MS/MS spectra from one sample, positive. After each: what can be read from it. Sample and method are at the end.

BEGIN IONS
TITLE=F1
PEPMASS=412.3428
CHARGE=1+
60.0813 12 C3H10N+
81.0701 2
85.0286 100 C4H5O2+
86.0320 4
95.0857 2
99.0442 10 C5H7O2+
119.0860 10 C9H11+
144.1024 3
353.2691 5 C21H37O4+
412.3427 42 precursor
END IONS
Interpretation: acylcarnitine; CAR 17:1; C24H45NO4; [M+H]+. Retention 5.2 min.

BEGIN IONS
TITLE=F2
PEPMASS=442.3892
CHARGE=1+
60.0813 13 C3H10N+
85.0287 100 C4H5O2+
86.0320 4
144.1024 2
383.3159 4 C23H43O4+
442.3900 32 precursor
END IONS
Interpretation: Level 3: CAR 19:0 | C26H51NO4 | [M+H]+. Retention 5.6 min.

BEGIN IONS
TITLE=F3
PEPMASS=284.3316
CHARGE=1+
60.0813 6 C3H10N+
157.1586 1
158.9391 1
284.3318 100 precursor
END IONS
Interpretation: The ion is C19H42N+. Likely class: Organonitrogen compounds. Retention 5.7 min.

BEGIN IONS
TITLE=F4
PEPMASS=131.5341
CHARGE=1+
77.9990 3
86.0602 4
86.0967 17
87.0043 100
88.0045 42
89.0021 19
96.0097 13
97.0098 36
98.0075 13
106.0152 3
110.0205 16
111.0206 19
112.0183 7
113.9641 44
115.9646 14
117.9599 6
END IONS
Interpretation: Unknown. Retention 5.8 min.

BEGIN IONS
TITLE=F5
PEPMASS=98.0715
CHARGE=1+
54.0344 16 C3H4N+
56.0137 3
56.0500 26 C3H6N+
57.0453 24 C2H5N2+
58.0293 7
58.0530 2
58.0657 5 C3H8N+
70.0655 1
71.0608 5 C3H7N2+
72.0448 14
81.0450 52 C4H5N2+
82.0483 3
82.0654 7
98.0715 100 precursor
END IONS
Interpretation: The ion is C4H8N3+. Retention 6.1 min.

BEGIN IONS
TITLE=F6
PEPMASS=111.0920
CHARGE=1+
53.9981 1
54.0344 1 C3H4N+
55.0548 2 C4H7+
68.0499 1
69.0452 3 C3H5N2+
70.0292 1
70.0403 1
70.0656 16 C4H8N+
71.0244 1
71.0496 1
71.0608 5 C3H7N2+
72.0813 1
83.0606 15 C4H7N2+
83.0858 4
87.0042 1
93.0448 1
95.0606 1 C5H7N2+
111.0920 100 precursor
END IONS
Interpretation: The ion is C6H11N2+. Retention 6.1 min.

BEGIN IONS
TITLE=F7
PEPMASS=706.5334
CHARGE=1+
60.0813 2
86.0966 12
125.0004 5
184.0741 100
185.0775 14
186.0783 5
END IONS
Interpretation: Unassigned. Retention 6.1 min.

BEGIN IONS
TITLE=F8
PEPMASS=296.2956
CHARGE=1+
53.9393 4
55.0548 5 C4H7+
57.0704 11 C4H9+
60.0449 27 C2H6NO+
69.0703 32 C5H9+
71.0858 9 C5H11+
83.0857 37 C6H11+
83.9788 4
85.1014 6 C6H13+
97.1014 20 C7H13+
107.0719 5
111.1171 17 C8H15+
125.1328 7 C9H17+
248.8687 5
254.2846 40 C17H36N+
256.2647 9 C16H34NO+
292.2684 6
296.2954 100 precursor
END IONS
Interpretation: The ion is C19H38NO+. Retention 6.5 min.

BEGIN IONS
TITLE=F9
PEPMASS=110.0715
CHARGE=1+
56.0500 1
68.0499 3 C4H6N+
69.0451 11 C3H5N2+
70.0290 2
70.0404 3
70.0655 25 C4H8N+
71.0607 1
81.0450 1 C4H5N2+
82.0652 2
83.0606 5 C4H7N2+
87.0041 1
93.0449 4 C5H5N2+
94.0652 1
96.0682 1
110.0716 100 precursor
END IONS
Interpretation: The ion is C5H8N3+. Retention 7.1 min.

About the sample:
Source: Mus musculus
Mass spectrometer: Q Exactive
Preparation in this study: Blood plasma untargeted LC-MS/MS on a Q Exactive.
Material: blood plasma
Time: 10 weeks
Data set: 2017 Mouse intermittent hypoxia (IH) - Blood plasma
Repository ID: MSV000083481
